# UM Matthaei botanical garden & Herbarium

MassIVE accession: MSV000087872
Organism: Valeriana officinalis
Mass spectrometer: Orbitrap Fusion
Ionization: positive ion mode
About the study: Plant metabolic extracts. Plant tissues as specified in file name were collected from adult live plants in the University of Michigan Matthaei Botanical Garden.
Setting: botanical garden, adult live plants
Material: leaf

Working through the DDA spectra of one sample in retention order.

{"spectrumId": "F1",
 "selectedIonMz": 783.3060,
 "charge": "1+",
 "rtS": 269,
 "ions": [[163.075,999,"C10H11O2+"],[145.065,591,"C10H9O+"],[135.080,572,"C9H11O+"],[181.086,303,"C10H13O3+"],[117.070,295,"C9H9+"],[343.154,244],[97.029,200,"C5H5O2+"],[481.134,182],[107.086,167,"C8H11+"],[147.080,142,"C10H11O+"],[85.065,129,"C5H9O+"],[119.086,111,"C9H11+"],[133.065,109,"C9H9O+"],[325.143,102]]}
Interpretation: Composition C37H51O18+; not identified further. Estimated probability 0.96.

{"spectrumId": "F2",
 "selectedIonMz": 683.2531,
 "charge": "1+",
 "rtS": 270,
 "ions": [[163.075,999,"C10H11O2+"],[135.080,420,"C9H11O+"],[181.086,409,"C10H13O3+"],[145.065,232,"C10H9O+"],[117.070,179,"C9H9+"],[97.029,164,"C5H5O2+"],[483.149,158],[107.086,125,"C8H11+"],[209.154,122,"C13H21O2+"],[191.143,119,"C13H19O+"],[127.039,113,"C6H7O3+"],[119.086,96,"C9H11+"],[343.154,78,"C20H23O5+"],[133.101,78,"C10H13+"]]}
Interpretation: Composition C32H43O16+; not identified further. Estimated probability 0.93.

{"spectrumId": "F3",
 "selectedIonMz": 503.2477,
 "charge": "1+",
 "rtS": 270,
 "ions": [[209.154,999,"C13H21O2+"],[191.143,619,"C13H19O+"],[163.075,212,"C10H11O2+"],[151.112,180,"C10H15O+"],[135.080,122,"C9H11O+"],[181.086,105,"C10H13O3+"],[163.148,92,"C12H19+"],[107.086,82,"C8H11+"],[109.102,68,"C8H13+"],[153.091,59,"C9H13O2+"],[97.029,59,"C5H5O2+"],[149.133,57,"C11H17+"],[173.132,57,"C13H17+"],[95.086,56,"C7H11+"]]}
Interpretation: Composition C24H39O11+; not identified further. Class: Fatty Acyls. Estimated probability 0.99.

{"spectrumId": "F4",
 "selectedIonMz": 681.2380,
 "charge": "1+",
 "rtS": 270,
 "ions": [[163.075,999,"C10H11O2+"],[481.134,960],[135.080,495,"C9H11O+"],[145.065,397,"C10H9O+"],[181.086,397,"C10H13O3+"],[97.029,334,"C5H5O2+"],[117.070,178,"C9H9+"],[107.086,129,"C8H11+"],[161.060,127,"C10H9O2+"],[143.034,126,"C6H7O4+"],[147.080,120,"C10H11O+"],[343.154,117],[165.091,114,"C10H13O2+"],[125.024,109,"C6H5O3+"]]}
Interpretation: Composition C32H41O16+; not identified further. Estimated probability 0.93.

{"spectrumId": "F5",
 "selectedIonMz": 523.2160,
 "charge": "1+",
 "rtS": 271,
 "ions": [[163.075,999,"C10H11O2+"],[181.086,428,"C10H13O3+"],[135.080,423,"C9H11O+"],[523.224,192,"precursor"],[145.065,161,"C10H9O+"],[107.086,124,"C8H11+"],[127.039,122,"C6H7O3+"],[343.154,117,"C20H23O5+"],[117.070,117,"C9H9+"],[119.086,98,"C9H11+"],[325.135,96],[153.091,91,"C9H13O2+"],[165.091,88,"C10H13O2+"],[173.044,73,"C7H9O5+"]]}
Interpretation: Composition C26H35O11+; not identified further. Class: Prenol lipids. Estimated probability 0.99.

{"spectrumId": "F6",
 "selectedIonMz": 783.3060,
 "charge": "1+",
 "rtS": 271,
 "ions": [[163.075,999,"C10H11O2+"],[145.065,567,"C10H9O+"],[135.080,544,"C9H11O+"],[181.086,286,"C10H13O3+"],[343.154,251],[117.070,227,"C9H9+"],[481.134,181,"C22H25O12+"],[97.029,174,"C5H5O2+"],[107.086,168,"C8H11+"],[85.065,128,"C5H9O+"],[119.086,120,"C9H11+"],[147.080,113,"C10H11O+"],[133.065,110,"C9H9O+"],[325.144,91,"C20H21O4+"]]}
Interpretation: Composition C37H51O18+; not identified further. Estimated probability 0.96.

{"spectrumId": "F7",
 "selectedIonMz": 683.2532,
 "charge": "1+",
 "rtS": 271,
 "ions": [[163.075,999,"C10H11O2+"],[181.086,449,"C10H13O3+"],[135.080,432,"C9H11O+"],[145.065,296,"C10H9O+"],[117.070,196,"C9H9+"],[483.149,186],[97.029,167,"C5H5O2+"],[107.086,132,"C8H11+"],[127.039,111,"C6H7O3+"],[119.086,99,"C9H11+"],[85.029,98,"C4H5O2+"],[343.154,90,"C20H23O5+"],[147.080,86,"C10H11O+"],[153.091,84,"C9H13O2+"]]}
Interpretation: Composition C32H43O16+; not identified further. Estimated probability 0.93.

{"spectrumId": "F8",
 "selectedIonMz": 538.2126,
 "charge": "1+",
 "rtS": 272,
 "ions": [[181.086,999,"C10H13O3+"],[163.075,706,"C10H11O2+"],[135.080,181,"C9H11O+"],[97.029,85,"C5H5O2+"],[95.050,77,"C6H7O+"],[259.079,37],[85.029,35],[241.070,35],[127.039,32],[93.070,32],[115.039,32],[107.086,30]]}
Interpretation: C22H36NO14+; most likely C22H32O14 as [M+NH4]+. No structure assigned. Class: Prenol lipids. Estimated probability 0.97.

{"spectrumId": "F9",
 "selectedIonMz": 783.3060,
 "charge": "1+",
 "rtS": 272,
 "ions": [[163.075,999,"C10H11O2+"],[145.065,580,"C10H9O+"],[135.080,562,"C9H11O+"],[181.086,291,"C10H13O3+"],[117.070,287,"C9H9+"],[343.154,220,"C20H23O5+"],[97.029,214,"C5H5O2+"],[481.134,199,"C22H25O12+"],[107.086,178,"C8H11+"],[147.080,125,"C10H11O+"],[85.065,119,"C5H9O+"],[119.086,103,"C9H11+"],[161.060,96,"C10H9O2+"],[153.091,89,"C9H13O2+"]]}
Interpretation: Composition C37H51O18+; not identified further. Estimated probability 0.96.

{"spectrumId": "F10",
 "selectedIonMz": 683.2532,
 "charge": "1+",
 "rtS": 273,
 "ions": [[163.075,999,"C10H11O2+"],[181.086,653,"C10H13O3+"],[135.080,487,"C9H11O+"],[145.065,300,"C10H9O+"],[483.149,213],[117.070,206,"C9H9+"],[107.086,173,"C8H11+"],[97.029,153,"C5H5O2+"],[343.154,136,"C20H23O5+"],[165.091,131,"C10H13O2+"],[147.080,122,"C10H11O+"],[133.065,121,"C9H9O+"],[127.039,120,"C6H7O3+"],[119.086,104,"C9H11+"]]}
Interpretation: Composition C32H43O16+; not identified further. Estimated probability 0.93.

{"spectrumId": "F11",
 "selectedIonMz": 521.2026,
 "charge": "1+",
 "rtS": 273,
 "ions": [[163.075,999,"C10H11O2+"],[181.086,955,"C10H13O3+"],[321.097,758],[135.081,590,"C9H11O+"],[97.029,275,"C5H5O2+"],[117.070,252,"C9H9+"],[145.065,229,"C10H9O+"],[165.091,226,"C10H13O2+"],[199.096,220],[95.050,206,"C6H7O+"],[305.102,194,"C16H17O6+"],[107.086,187,"C8H11+"],[521.202,184,"precursor"],[133.065,170,"C9H9O+"]]}
Interpretation: Composition C26H33O11+; not identified further. Estimated probability 0.94.

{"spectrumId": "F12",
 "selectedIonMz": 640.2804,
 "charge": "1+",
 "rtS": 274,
 "ions": [[181.086,999,"C10H13O3+"],[163.075,240,"C10H11O2+"],[135.080,132,"C9H11O+"],[107.086,56,"C8H11+"],[117.070,47,"C9H9+"],[199.096,46,"C10H15O4+"],[133.065,35,"C9H9O+"],[143.034,32,"C6H7O4+"],[198.113,32,"C10H16NO3+"]]}
Interpretation: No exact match. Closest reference: Kanokoside D, CC(C)CC(=O)OC1OC=C(COC2OC(COC3OC(CO)C(O)C(O)C3O)C(O)C(O)C2O)C2CC(O)C(CO)C12 ([M+NH4]+ 642.2968), shifted by -2.0157 (-H2). (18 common, 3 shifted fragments) Formula C27H42O16, [M+NH4]+. The formula is firmer than the structure.
